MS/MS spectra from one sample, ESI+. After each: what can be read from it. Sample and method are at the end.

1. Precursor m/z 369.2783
[81.0705, 17] <C6H9+>
[95.0859, 17] <C7H11+>
[105.0702, 23] <C8H9+>
[107.0859, 16] <C8H11+>
[109.1015, 11] <C8H13+>
[119.0857, 18] <C9H11+>
[121.1012, 12] <C9H13+>
[147.1167, 33] <C11H15+>
[149.1325, 13] <C11H17+>
[175.1481, 34] <C13H19+>
[177.1638, 11] <C13H21+>
[227.1793, 23] <C17H23+>
[323.2729, 32] <C24H35+ (CH2O2 lost)>
[369.2785, 100] <C25H37O2+ precursor>
Call: Ion formula C25H37O2+; adduct and structure open. Likely class: Steroids and steroid derivatives. Estimated probability 1.00. CE 27.5.

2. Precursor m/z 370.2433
[57.0707, 14] <C4H9+>
[59.0499, 100] <C3H7O+>
[69.0341, 4] <C4H5O+>
[85.0289, 10] <C4H5O2+>
[115.1119, 34] <C7H15O+>
[167.0703, 7] <C9H11O3+>
[173.1534, 4] <C10H21O2+>
[191.1639, 45] <C10H23O3+>
[249.0907, 4]
[265.0856, 4]
[280.0729, 4]
[293.1181, 4]
[311.1271, 3]
[339.1222, 24]
Call: Likely formula C16H32O8 ([M+NH4]+, ion C16H36NO8+). Likely class: Organooxygen compounds. Estimated probability 0.97. CE 27.5.

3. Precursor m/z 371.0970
[73.0474, 12]
[91.0579, 83]
[95.0132, 17] <C5H3O2+>
[123.0440, 10] <C7H7O2+>
[135.0440, 23] <C8H7O2+>
[145.0285, 13] <C9H5O2+>
[147.0649, 11] <C6H11O4+>
[155.0337, 19] <C7H7O4+>
[163.0389, 100] <C9H7O3+>
[179.0341, 10] <C9H7O4+>
[268.9778, 17]
[285.0097, 21]
[303.0199, 10]
[355.0690, 27]
Call: Ion formula C16H19O10+; adduct and structure open. Estimated probability 0.94. CE 27.5.

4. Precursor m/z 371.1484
[59.0499, 9] <C3H7O+>
[137.0594, 9] <C8H9O2+>
[249.0906, 14] <C17H13O2+>
[252.0775, 10] <C16H12O3+•>
[265.0853, 18] <C17H13O3+>
[266.0936, 12] <C17H14O3+•>
[280.0730, 13] <C17H12O4+•>
[293.1163, 13]
[296.1039, 11] <C18H16O4+•>
[311.1273, 10] <C19H19O4+ (C2H4O2 lost)>
[321.1122, 8] <C20H17O4+ (CH6O2 lost)>
[339.1222, 100] <C20H19O5+ (CH4O lost)>
[340.1277, 11]
[371.1483, 57] <C21H23O6+ precursor>
Call: Likely formula C21H22O6 ([M+H]+, ion C21H23O6+). Estimated probability 0.78. CE 27.5.

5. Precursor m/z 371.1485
[235.0746, 7] <C16H11O2+>
[249.0910, 14] <C17H13O2+>
[252.0778, 13] <C16H12O3+•>
[265.0856, 19] <C17H13O3+>
[266.0933, 11] <C17H14O3+•>
[280.0729, 12] <C17H12O4+•>
[281.0806, 7] <C17H13O4+ (C4H10O2 lost)>
[293.1166, 12] <C19H17O3+ (C2H6O3 lost)>
[296.1038, 9]
[311.1272, 11] <C19H19O4+ (C2H4O2 lost)>
[321.1119, 7] <C20H17O4+ (CH6O2 lost)>
[339.1223, 100] <C20H19O5+ (CH4O lost)>
[340.1275, 10]
[371.1487, 56] <C21H23O6+ precursor>
Call: Ion formula C21H23O6+; adduct and structure open. Estimated probability 0.94. CE 27.5.

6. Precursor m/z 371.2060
[69.0342, 16]
[83.0498, 11] <C5H7O+>
[95.0496, 23]
[107.0858, 15] <C8H11+>
[121.1013, 11] <C9H13+>
[125.0961, 21] <C8H13O+>
[133.1013, 10] <C10H13+>
[135.0803, 20] <C9H11O+>
[149.0959, 12] <C10H13O+>
[153.0908, 14] <C9H13O2+>
[173.1326, 24] <C13H17+>
[191.1429, 95] <C13H19O+>
[209.1534, 100] <C13H21O2+>
[371.2053, 27] <C19H31O7+ precursor>
Call: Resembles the [M+H]+ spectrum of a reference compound (CC(=O)CCC1=C(C)C(OC2OC(CO)C(O)C(O)C2O)C(O)CC1(C)C, m/z 389.2170); the precursor differs by -H2O. Ion formula C19H31O7+. Treat the relationship as a lead only. CE 27.5.

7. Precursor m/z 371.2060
[61.0292, 11] <C2H5O2+>
[69.0342, 33] <C4H5O+>
[81.0341, 17] <C5H5O+>
[85.0289, 88] <C4H5O2+>
[95.0496, 18] <C6H7O+>
[97.0288, 30] <C5H5O2+>
[123.0805, 18] <C8H11O+>
[127.0390, 27] <C6H7O3+>
[135.0804, 32] <C9H11O+>
[145.0495, 36] <C6H9O4+>
[165.1273, 60] <C11H17O+>
[191.1429, 100] <C13H19O+>
[209.1534, 14] <C13H21O2+>
[371.2059, 68] <C19H31O7+ precursor>
Call: Ion formula C19H31O7+; adduct and structure open. Estimated probability 0.97. CE 27.5.

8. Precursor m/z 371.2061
[67.0549, 6] <C5H7+>
[85.0289, 14] <C4H5O2+>
[93.0703, 8] <C7H9+>
[95.0860, 54] <C7H11+>
[97.0652, 12] <C6H9O+>
[105.0702, 8] <C8H9+>
[107.0858, 8] <C8H11+>
[121.1013, 10] <C9H13+>
[131.0857, 7] <C10H11+>
[133.1011, 100] <C10H13+>
[151.1116, 11] <C10H15O+>
[173.1325, 31] <C13H17+>
[191.1428, 41] <C13H19O+>
[209.1535, 9] <C13H21O2+>
Call: Likely formula C19H30O7 ([M+H]+, ion C19H31O7+). Likely class: Prenol lipids. Estimated probability 0.84. CE 27.5.
